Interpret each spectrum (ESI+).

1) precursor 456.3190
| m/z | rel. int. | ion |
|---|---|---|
| 70.0660 | 944 | C4H8N+ |
| 72.0816 | 101 | C4H10N+ |
| 84.0815 | 158 | C5H10N+ |
| 85.0291 | 32 |  |
| 86.0971 | 253 | C5H12N+ |
| 110.0720 | 29 |  |
| 129.1026 | 185 | C6H13N2O+ |
| 130.0869 | 139 | C6H12NO2+ |
| 147.1132 | 239 | C6H15N2O2+ |
| 169.1340 | 551 | C9H17N2O+ |
| 197.1289 | 322 | C10H17N2O2+ |
| 211.1205 | 34 |  |
| 260.1982 | 118 | C12H26N3O3+ |
| 267.1140 | 29 |  |
| 278.1143 | 129 |  |
| 295.1104 | 110 |  |
| 456.3208 | 999 | C22H42N5O5+ (precursor) |
Which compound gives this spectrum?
Likely formula C22H41N5O5 ([M+H]+, ion C22H42N5O5+). tR 3.9 min.
Chance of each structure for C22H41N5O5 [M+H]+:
CC(C)CC(NC(=O)C(NC(=O)C1CCCN1)C(C)C)C(=O)NC(CCCCN)C(=O)O (in silico) 0.06
CCC(C)C(NC(=O)C(NC(=O)C1CCCN1)C(C)C)C(=O)NC(CCCCN)C(=O)O (in silico) 0.04
other 0.90

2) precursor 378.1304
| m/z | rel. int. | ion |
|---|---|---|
| 83.0612 | 44 | C4H7N2+ |
| 84.0815 | 48 | C5H10N+ |
| 93.0455 | 42 | C5H5N2+ |
| 95.0611 | 52 | C5H7N2+ |
| 107.0497 | 96 | C7H7O+ |
| 110.0719 | 999 | C5H8N3+ |
| 111.0559 | 142 | C5H7N2O+ |
| 111.0752 | 60 |  |
| 156.0772 | 280 | C6H10N3O2+ |
| 296.1038 | 41 | C16H14N3O3+ (CH6O4 lost) |
| 332.1249 | 93 | C16H18N3O5+ (CH2O2 lost) |
| 360.1201 | 43 | C17H18N3O6+ (H2O lost) |
| 378.1301 | 492 | C17H20N3O7+ (precursor) |
Best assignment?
Likely formula C17H19N3O7 ([M+H]+, ion C17H20N3O7+). tR 3.9 min.
Chance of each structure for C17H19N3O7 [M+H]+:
O=C(CC(O)(Cc1ccc(O)cc1)C(=O)O)NC(Cc1cnc[nH]1)C(=O)O (in silico) 0.06
O=C(O)CC(O)(Cc1ccc(O)cc1)C(=O)NC(Cc1cnc[nH]1)C(=O)O (in silico) 0.04
other 0.90

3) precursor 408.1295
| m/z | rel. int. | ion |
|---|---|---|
| 69.0343 | 95 | C4H5O+ |
| 70.0660 | 95 | C4H8N+ |
| 81.0343 | 76 | C5H5O+ |
| 85.0292 | 160 | C4H5O2+ |
| 97.0293 | 144 | C5H5O2+ |
| 109.0292 | 84 | C6H5O2+ |
| 120.0814 | 215 | C8H10N+ |
| 127.0396 | 76 | C6H7O3+ |
| 134.0455 | 64 | C4H8NO4+ |
| 142.0656 | 520 | C10H8N+ |
| 143.0737 | 75 |  |
| 144.0815 | 126 | C10H10N+ |
| 158.0604 | 71 | C10H8NO+ |
| 159.0685 | 117 | C10H9NO+• |
| 160.0762 | 833 | C10H10NO+ |
| 161.0797 | 102 |  |
| 188.0717 | 84 | C11H10NO2+ |
| 230.1288 | 60 |  |
| 325.1416 | 69 |  |
| 364.1398 | 61 |  |
| 391.1611 | 78 |  |
| 408.1302 | 999 | C19H22NO9+ (precursor) |
Annotation?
Composition C19H22NO9+; not identified further. tR 4.0 min.

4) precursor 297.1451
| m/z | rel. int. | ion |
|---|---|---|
| 70.0660 | 555 | C4H8N+ |
| 84.0813 | 350 | C5H10N+ |
| 87.0445 | 294 | C4H7O2+ |
| 107.0498 | 288 | C7H7O+ |
| 136.0759 | 302 | C8H10NO+ |
| 137.0595 | 211 | C8H9O2+ |
| 142.0497 | 98 | C6H8NO3+ |
| 148.0759 | 250 | C9H10NO+ |
| 152.0701 | 98 |  |
| 166.0867 | 140 | C9H12NO2+ |
| 178.0866 | 999 | C10H12NO2+ |
| 192.1017 | 138 |  |
| 202.0867 | 116 | C12H12NO2+ (C2H9NO3 lost) |
| 206.0812 | 96 |  |
| 208.0982 | 137 | C11H14NO3+ (C3H7NO2 lost) |
| 220.0972 | 624 | C12H14NO3+ (C2H7NO2 lost) |
| 238.1081 | 436 | C12H16NO4+ (C2H5NO lost) |
| 262.1087 | 524 | C14H16NO4+ (H2O + NH3 lost) |
| 279.1339 | 111 |  |
| 280.0834 | 98 |  |
| 280.1192 | 123 | C14H18NO5+ (NH3 lost) |
| 297.1456 | 967 | C14H21N2O5+ (precursor) |
Which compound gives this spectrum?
Composition C14H21N2O5+; not identified further. tR 4.0 min.

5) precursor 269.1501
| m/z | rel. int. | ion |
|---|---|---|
| 70.0658 | 23 | C4H8N+ |
| 81.0340 | 29 | C5H5O+ |
| 85.0290 | 34 | C4H5O2+ |
| 87.0448 | 179 | C4H7O2+ |
| 97.0767 | 328 | C5H9N2+ |
| 105.0704 | 29 | C8H9+ |
| 107.0498 | 135 | C7H7O+ |
| 108.0447 | 21 | C6H6NO+ |
| 109.0286 | 21 | C6H5O2+ |
| 124.0763 | 27 | C7H10NO+ |
| 126.0556 | 47 | C6H8NO2+ |
| 127.0396 | 20 | C6H7O3+ |
| 128.0711 | 43 | C6H10NO2+ |
| 134.0603 | 21 | C8H8NO+ |
| 136.0760 | 38 | C8H10NO+ |
| 180.0658 | 23 | C9H10NO3+ (C4H11NO lost) |
| 183.1135 | 251 | C9H15N2O2+ (C4H6O2 lost) |
| 184.1165 | 29 |  |
| 224.0924 | 35 | C11H14NO4+ (C2H7N lost) |
| 251.1031 | 23 |  |
| 252.0869 | 80 |  |
| 269.1502 | 999 | C13H21N2O4+ (precursor) |
Identity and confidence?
Tentative composition C13H21N2O4+. tR 4.0 min.

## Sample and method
Species: Cyrtopodium glutiniferum
Acquired on: Q Exactive Plus
Preparation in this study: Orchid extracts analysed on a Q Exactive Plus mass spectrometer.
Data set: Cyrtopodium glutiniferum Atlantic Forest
